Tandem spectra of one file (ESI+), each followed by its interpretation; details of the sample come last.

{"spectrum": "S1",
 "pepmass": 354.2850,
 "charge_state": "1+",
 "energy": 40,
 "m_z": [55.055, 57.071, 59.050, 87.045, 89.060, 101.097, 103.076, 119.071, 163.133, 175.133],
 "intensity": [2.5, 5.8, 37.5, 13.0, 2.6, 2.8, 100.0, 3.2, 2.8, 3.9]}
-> C17H40NO6+; most likely C17H36O6 as [M+NH4]+. No structure assigned. Likely class: Organooxygen compounds. Confidence 0.95. Retention time: 14.1 min.
Candidates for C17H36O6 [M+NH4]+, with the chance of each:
- CCCCOCCOCCOCOCCOCCOCCCC, p=25%
- not listed, p=75%
Peaks:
- 57.071 C4H9+
- 59.050 C3H7O+
- 87.045 C4H7O2+
- 103.076 C5H11O2+

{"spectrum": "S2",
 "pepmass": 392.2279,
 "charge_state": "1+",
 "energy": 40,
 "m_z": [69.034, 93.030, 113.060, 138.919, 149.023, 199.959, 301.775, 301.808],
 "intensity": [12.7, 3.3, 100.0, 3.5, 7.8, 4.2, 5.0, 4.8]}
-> C18H34NO8+; most likely C18H30O8 as [M+NH4]+. No structure assigned. Confidence 0.97. Retention time: 14.2 min.
Candidates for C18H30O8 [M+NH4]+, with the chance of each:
- C=C(C)C(=O)OCCOCCOCCOCCOCCOC(=O)C(=C)C, p=53%
- not listed, p=47%
Peaks:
- 69.034 C4H5O+
- 113.060 C6H9O2+
- 149.023 C8H5O3+

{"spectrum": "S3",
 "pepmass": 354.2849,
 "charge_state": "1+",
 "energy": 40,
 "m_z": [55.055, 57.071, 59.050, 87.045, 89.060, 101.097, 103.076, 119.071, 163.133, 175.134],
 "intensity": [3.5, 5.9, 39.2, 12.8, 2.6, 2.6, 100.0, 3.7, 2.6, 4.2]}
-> C17H40NO6+; most likely C17H36O6 as [M+NH4]+. No structure assigned. Likely class: Organooxygen compounds. Confidence 0.95. Retention time: 14.2 min.
Candidates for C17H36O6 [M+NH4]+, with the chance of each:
- CCCCOCCOCCOCOCCOCCOCCCC, p=25%
- not listed, p=75%
Peaks:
- 57.071 C4H9+
- 59.050 C3H7O+
- 87.045 C4H7O2+
- 103.076 C5H11O2+
- 175.134 C9H19O3+ (C8H21NO3 lost)

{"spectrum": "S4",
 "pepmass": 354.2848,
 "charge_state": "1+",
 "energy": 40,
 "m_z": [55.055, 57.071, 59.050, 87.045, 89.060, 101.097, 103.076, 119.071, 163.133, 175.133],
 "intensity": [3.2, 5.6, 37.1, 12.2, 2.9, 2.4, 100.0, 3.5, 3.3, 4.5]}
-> C17H40NO6+; most likely C17H36O6 as [M+NH4]+. No structure assigned. Likely class: Organooxygen compounds. Confidence 0.95. Retention time: 14.3 min.
Candidates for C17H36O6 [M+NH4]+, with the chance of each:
- CCCCOCCOCCOCOCCOCCOCCCC, p=25%
- not listed, p=75%
Peaks:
- 57.071 C4H9+
- 59.050 C3H7O+
- 87.045 C4H7O2+
- 103.076 C5H11O2+
- 175.133 C9H19O3+ (C8H21NO3 lost)

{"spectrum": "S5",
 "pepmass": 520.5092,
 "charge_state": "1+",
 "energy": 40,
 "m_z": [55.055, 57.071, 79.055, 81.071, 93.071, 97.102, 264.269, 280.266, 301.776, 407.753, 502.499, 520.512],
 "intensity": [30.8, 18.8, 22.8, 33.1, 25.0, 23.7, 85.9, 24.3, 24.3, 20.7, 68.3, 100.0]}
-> Head-group and chain ions give ceramide: Cer 18:1;O2/16:0, C34H67NO3, [M+H-H2O]+. Retention time: 14.3 min.
Peaks:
- 55.055 C4H7+
- 57.071 C4H9+
- 79.055 C6H7+
- 81.071 C6H9+
- 93.071 C7H9+
- 97.102 C7H13+
- 264.269 C18H34N+
- 520.512 C34H66NO2+ precursor

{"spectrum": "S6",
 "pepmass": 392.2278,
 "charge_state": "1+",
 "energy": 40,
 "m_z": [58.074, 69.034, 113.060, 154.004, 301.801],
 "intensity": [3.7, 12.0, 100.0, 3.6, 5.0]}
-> C18H34NO8+; most likely C18H30O8 as [M+NH4]+. No structure assigned. Confidence 0.98. Retention time: 14.3 min.
Candidates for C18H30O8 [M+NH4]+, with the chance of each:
- C=C(C)C(=O)OCCOCCOCCOCCOCCOC(=O)C(=C)C, p=53%
- not listed, p=47%
Peaks:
- 69.034 C4H5O+
- 113.060 C6H9O2+

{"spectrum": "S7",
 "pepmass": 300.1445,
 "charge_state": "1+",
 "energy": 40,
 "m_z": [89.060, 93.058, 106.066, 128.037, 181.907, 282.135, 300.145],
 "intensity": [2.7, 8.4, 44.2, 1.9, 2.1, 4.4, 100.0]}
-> Formula only (level 4): C14H21NO6, [M+H]+. Retention time: 14.3 min.
Peaks:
- 89.060 C4H9O2+
- 93.058 C6H7N+•
- 106.066 C7H8N+ (C7H14O6 lost)
- 282.135 C14H20NO5+ (H2O lost)
- 300.145 C14H22NO6+ precursor

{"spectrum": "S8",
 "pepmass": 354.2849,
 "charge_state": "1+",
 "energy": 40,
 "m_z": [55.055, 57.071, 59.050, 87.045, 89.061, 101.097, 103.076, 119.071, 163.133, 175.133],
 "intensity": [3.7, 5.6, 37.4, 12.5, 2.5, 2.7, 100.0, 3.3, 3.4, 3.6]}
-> C17H40NO6+; most likely C17H36O6 as [M+NH4]+. No structure assigned. Confidence 0.95. Retention time: 14.3 min.
Candidates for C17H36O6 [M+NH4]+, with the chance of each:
- CCCCOCCOCCOCOCCOCCOCCCC, p=25%
- not listed, p=75%
Peaks:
- 57.071 C4H9+
- 59.050 C3H7O+
- 87.045 C4H7O2+
- 103.076 C5H11O2+

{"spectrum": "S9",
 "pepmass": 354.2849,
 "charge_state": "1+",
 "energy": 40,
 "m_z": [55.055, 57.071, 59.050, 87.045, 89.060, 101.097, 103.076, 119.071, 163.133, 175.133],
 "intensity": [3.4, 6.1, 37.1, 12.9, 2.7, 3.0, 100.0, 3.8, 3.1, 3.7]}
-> C17H40NO6+; most likely C17H36O6 as [M+NH4]+. No structure assigned. Likely class: Organooxygen compounds. Confidence 0.95. Retention time: 14.4 min.
Candidates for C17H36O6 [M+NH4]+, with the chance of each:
- CCCCOCCOCCOCOCCOCCOCCCC, p=25%
- not listed, p=75%
Peaks:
- 57.071 C4H9+
- 59.050 C3H7O+
- 87.045 C4H7O2+
- 103.076 C5H11O2+

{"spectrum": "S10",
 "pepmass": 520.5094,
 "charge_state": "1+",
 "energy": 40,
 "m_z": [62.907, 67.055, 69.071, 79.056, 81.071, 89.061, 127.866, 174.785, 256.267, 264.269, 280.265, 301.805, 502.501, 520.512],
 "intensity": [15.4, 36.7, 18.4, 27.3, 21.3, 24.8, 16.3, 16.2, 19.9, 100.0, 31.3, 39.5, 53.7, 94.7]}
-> Level 3: Cer 18:1;O2/16:0 | C34H67NO3 | [M+H-H2O]+. Retention time: 14.4 min.
Peaks:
- 67.055 C5H7+
- 69.071 C5H9+
- 79.056 C6H7+
- 81.071 C6H9+
- 280.265 C18H34NO+
- 502.501 C34H64NO+ (H2O lost)
- 520.512 C34H66NO2+ precursor

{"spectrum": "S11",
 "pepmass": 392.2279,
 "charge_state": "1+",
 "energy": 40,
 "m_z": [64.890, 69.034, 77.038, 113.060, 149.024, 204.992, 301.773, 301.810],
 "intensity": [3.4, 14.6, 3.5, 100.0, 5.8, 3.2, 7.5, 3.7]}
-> C18H34NO8+; most likely C18H30O8 as [M+NH4]+. No structure assigned. Confidence 0.97. Retention time: 14.4 min.
Candidates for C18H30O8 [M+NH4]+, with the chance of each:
- C=C(C)C(=O)OCCOCCOCCOCCOCCOC(=O)C(=C)C, p=52%
- not listed, p=48%
Peaks:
- 69.034 C4H5O+
- 113.060 C6H9O2+
- 149.024 C8H5O3+

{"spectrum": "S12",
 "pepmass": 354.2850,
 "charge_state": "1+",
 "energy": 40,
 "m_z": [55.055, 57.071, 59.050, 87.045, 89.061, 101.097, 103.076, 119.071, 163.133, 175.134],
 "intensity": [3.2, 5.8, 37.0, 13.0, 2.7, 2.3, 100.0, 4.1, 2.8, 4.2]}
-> C17H40NO6+; most likely C17H36O6 as [M+NH4]+. No structure assigned. Likely class: Organooxygen compounds. Confidence 0.95. Retention time: 14.5 min.
Candidates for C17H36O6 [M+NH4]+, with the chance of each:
- CCCCOCCOCCOCOCCOCCOCCCC, p=25%
- not listed, p=75%
Peaks:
- 57.071 C4H9+
- 59.050 C3H7O+
- 87.045 C4H7O2+
- 103.076 C5H11O2+
- 119.071 C5H11O3+
- 175.134 C9H19O3+ (C8H21NO3 lost)

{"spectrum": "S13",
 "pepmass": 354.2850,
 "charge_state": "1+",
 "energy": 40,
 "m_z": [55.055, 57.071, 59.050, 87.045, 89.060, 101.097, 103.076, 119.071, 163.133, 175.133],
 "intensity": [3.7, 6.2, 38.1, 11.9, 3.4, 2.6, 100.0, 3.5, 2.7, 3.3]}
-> C17H40NO6+; most likely C17H36O6 as [M+NH4]+. No structure assigned. Likely class: Organooxygen compounds. Confidence 0.95. Retention time: 14.5 min.
Candidates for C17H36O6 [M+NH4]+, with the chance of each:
- CCCCOCCOCCOCOCCOCCOCCCC, p=25%
- not listed, p=75%
Peaks:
- 57.071 C4H9+
- 59.050 C3H7O+
- 87.045 C4H7O2+
- 103.076 C5H11O2+

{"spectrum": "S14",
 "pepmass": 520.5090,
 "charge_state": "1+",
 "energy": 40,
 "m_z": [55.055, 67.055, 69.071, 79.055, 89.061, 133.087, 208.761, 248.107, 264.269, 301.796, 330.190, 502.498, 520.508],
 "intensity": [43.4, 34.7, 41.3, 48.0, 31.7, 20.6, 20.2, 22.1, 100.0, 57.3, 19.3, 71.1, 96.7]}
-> [M+H-H2O]+ of Cer 18:1;O2/16:0, C34H67NO3 (rule-based lipid annotation). Double-bond positions are not determined. Retention time: 14.6 min.
Peaks:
- 55.055 C4H7+
- 67.055 C5H7+
- 69.071 C5H9+
- 79.055 C6H7+
- 264.269 C18H34N+
- 520.508 C34H66NO2+ precursor

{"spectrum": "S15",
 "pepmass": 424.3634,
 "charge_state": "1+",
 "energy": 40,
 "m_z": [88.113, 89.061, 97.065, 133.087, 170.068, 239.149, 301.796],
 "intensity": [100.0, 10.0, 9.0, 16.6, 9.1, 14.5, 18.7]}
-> Ion formula C22H50NO6+; adduct and structure open. Confidence 0.94. Retention time: 14.6 min.
Peaks:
- 97.065 C6H9O+
- 170.068 C4H12NO6+

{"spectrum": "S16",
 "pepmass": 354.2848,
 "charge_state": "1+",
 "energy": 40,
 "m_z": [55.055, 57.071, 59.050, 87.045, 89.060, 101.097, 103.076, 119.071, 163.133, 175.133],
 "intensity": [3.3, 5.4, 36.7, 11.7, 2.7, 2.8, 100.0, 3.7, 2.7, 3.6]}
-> C17H40NO6+; most likely C17H36O6 as [M+NH4]+. No structure assigned. Likely class: Organooxygen compounds. Confidence 0.95. Retention time: 14.6 min.
Candidates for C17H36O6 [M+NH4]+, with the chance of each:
- CCCCOCCOCCOCOCCOCCOCCCC, p=25%
- not listed, p=75%
Peaks:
- 57.071 C4H9+
- 59.050 C3H7O+
- 87.045 C4H7O2+
- 103.076 C5H11O2+

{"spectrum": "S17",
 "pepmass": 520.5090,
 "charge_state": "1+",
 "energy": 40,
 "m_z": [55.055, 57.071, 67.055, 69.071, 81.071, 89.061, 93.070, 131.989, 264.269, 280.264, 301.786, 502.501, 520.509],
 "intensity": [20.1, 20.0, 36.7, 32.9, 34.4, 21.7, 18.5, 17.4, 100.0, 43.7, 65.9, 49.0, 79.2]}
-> ceramide; Cer 18:1;O2/16:0; C34H67NO3; [M+H-H2O]+. Retention time: 14.6 min.
Peaks:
- 55.055 C4H7+
- 57.071 C4H9+
- 67.055 C5H7+
- 69.071 C5H9+
- 81.071 C6H9+
- 93.070 C7H9+
- 280.264 C18H34NO+
- 502.501 C34H64NO+ (H2O lost)
- 520.509 C34H66NO2+ precursor

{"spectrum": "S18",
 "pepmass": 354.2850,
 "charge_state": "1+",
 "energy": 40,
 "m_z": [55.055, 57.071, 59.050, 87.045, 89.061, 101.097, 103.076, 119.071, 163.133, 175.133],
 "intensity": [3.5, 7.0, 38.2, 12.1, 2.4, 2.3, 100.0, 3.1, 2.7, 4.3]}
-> C17H40NO6+; most likely C17H36O6 as [M+NH4]+. No structure assigned. Likely class: Organooxygen compounds. Confidence 0.95. Retention time: 14.7 min.
Candidates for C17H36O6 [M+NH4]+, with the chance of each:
- CCCCOCCOCCOCOCCOCCOCCCC, p=25%
- not listed, p=75%
Peaks:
- 57.071 C4H9+
- 59.050 C3H7O+
- 87.045 C4H7O2+
- 103.076 C5H11O2+
- 175.133 C9H19O3+ (C8H21NO3 lost)

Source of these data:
MS platform: Thermo Q Exactive HF hybrid Orbitrap
Study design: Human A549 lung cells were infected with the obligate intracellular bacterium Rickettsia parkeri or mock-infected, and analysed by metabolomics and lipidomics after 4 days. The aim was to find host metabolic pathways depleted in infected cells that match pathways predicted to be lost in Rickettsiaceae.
Run type: blank
Study: Evolutionary genomics identifies host-directed therapeutics to treat intracellular bacterial infections
